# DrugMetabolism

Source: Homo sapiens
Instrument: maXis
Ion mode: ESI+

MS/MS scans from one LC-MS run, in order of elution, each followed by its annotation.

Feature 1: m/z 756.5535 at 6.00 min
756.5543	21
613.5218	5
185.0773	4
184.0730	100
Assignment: Lipid: PC 34:3 (C42H78NO8P, [M+H]+).
Annotated peaks: 756.5543 C42H79NO8P+ (precursor); 613.5218 C40H69O4+ loss of C2H10NO4P

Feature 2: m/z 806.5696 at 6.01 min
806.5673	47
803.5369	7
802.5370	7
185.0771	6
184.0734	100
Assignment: phosphatidylcholine; PC 38:6; C46H80NO8P; [M+H]+.

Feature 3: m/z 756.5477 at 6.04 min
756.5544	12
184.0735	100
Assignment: Ion C42H79NO8P+, likely [M+H]+ of C42H78NO8P; structure open. Likely class: Glycerophospholipids.

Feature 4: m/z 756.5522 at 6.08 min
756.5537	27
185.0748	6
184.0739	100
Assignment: Lipid: PC 34:3 (C42H78NO8P, [M+H]+). Sum composition; the individual chains are not resolved.

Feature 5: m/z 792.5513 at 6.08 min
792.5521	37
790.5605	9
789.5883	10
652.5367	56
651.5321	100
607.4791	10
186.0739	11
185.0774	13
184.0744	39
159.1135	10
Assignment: The ion is C45H79NO8P+.
Annotated peaks: 792.5521 C45H79NO8P+ (precursor); 652.5367 C39H75NO4P+ loss of C6H4O4; 651.5321 C43H71O4+ loss of C2H8NO4P; 186.0739 C8H12NO4+

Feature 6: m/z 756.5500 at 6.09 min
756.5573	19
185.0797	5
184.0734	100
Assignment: Fragments are those of a phosphatidylcholine. Mass fits PC 34:3, C42H78NO8P, as [M+H]+. Only the total of carbons and double bonds is known.

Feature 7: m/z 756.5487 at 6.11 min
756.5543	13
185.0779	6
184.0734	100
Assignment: PC 34:3, C42H78NO8P, [M+H]+; phosphatidylcholine by its class-specific fragments. Only the total of carbons and double bonds is known.

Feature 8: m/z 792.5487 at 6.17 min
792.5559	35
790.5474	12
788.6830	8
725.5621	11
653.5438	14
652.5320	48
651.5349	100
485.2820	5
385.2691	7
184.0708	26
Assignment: The ion is C45H79NO8P+. Likely class: Glycerophospholipids.
Annotated peaks: 792.5559 C45H79NO8P+ (precursor); 651.5349 C43H71O4+ loss of C2H8NO4P; 184.0708 C5H15NO4P+

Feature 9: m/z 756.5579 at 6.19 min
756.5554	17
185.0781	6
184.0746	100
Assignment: Ion C42H79NO8P+, likely [M+H]+ of C42H78NO8P; structure open. Likely class: Glycerophospholipids.
Annotated peaks: 756.5554 C42H79NO8P+ (precursor); 184.0746 C12H10NO+

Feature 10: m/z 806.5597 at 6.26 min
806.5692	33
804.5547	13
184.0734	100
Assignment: Ion C46H81NO8P+, likely [M+H]+ of C46H80NO8P; structure open. Likely class: Glycerophospholipids.

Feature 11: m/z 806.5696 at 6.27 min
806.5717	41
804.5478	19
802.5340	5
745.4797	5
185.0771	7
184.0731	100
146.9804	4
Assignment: Ion C46H81NO8P+, likely [M+H]+ of C46H80NO8P; structure open. Likely class: Glycerophospholipids.

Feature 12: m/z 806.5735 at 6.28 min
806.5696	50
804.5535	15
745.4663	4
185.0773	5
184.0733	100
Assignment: Lipid: PC 38:6 (C46H80NO8P, [M+H]+). Sum composition; the individual chains are not resolved.

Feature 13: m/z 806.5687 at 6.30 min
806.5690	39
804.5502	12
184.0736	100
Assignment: Fragments are those of a phosphatidylcholine. Mass fits PC 38:6, C46H80NO8P, as [M+H]+.

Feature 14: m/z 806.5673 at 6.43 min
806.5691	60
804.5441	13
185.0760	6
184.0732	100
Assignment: PC 38:6, C46H80NO8P, [M+H]+; phosphatidylcholine by its class-specific fragments.

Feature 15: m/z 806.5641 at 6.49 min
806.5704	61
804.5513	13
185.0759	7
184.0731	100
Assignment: Fragments are those of a phosphatidylcholine. Mass fits PC 38:6, C46H80NO8P, as [M+H]+. Only the total of carbons and double bonds is known.

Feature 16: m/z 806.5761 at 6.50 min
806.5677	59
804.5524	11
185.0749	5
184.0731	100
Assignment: Ion C46H81NO8P+, likely [M+H]+ of C46H80NO8P; structure open. Likely class: Glycerophospholipids.

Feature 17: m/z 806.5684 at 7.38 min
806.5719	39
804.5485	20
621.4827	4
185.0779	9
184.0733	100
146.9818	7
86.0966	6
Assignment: Ion C46H81NO8P+, likely [M+H]+ of C46H80NO8P; structure open. Likely class: Glycerophospholipids.
Annotated peaks: 806.5719 C46H81NO8P+ (precursor); 146.9818 C4H4O4P+; 86.0966 C5H12N+

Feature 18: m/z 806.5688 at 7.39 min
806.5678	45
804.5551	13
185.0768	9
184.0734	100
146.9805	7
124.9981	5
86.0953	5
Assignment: Ion C46H81NO8P+, likely [M+H]+ of C46H80NO8P; structure open. Likely class: Glycerophospholipids.
Annotated peaks: 806.5678 C46H81NO8P+ (precursor); 124.9981 C2H6O4P+; 86.0953 C5H12N+

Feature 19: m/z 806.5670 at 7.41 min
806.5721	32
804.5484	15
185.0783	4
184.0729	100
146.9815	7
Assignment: Ion C46H81NO8P+, likely [M+H]+ of C46H80NO8P; structure open. Likely class: Glycerophospholipids.

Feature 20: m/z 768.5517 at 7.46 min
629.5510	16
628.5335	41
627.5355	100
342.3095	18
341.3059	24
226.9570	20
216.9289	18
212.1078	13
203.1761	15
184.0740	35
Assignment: The ion is C43H79NO8P+. Likely class: Glycerophospholipids.
Annotated peaks: 629.5510 C41H73O4+ loss of C2H6NO4P; 627.5355 C41H71O4+ loss of C2H8NO4P; 212.1078 C14H14NO+

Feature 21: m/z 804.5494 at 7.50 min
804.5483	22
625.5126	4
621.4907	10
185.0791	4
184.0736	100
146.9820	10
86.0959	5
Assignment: Lipid PC 38:7 (C46H78NO8P, [M+H]+); chains and positions are not fixed.
Annotated peaks: 804.5483 C46H79NO8P+ (precursor); 621.4907 C41H65O4+ loss of C5H14NO4P; 146.9820 C4H4O4P+; 86.0959 C5H12N+
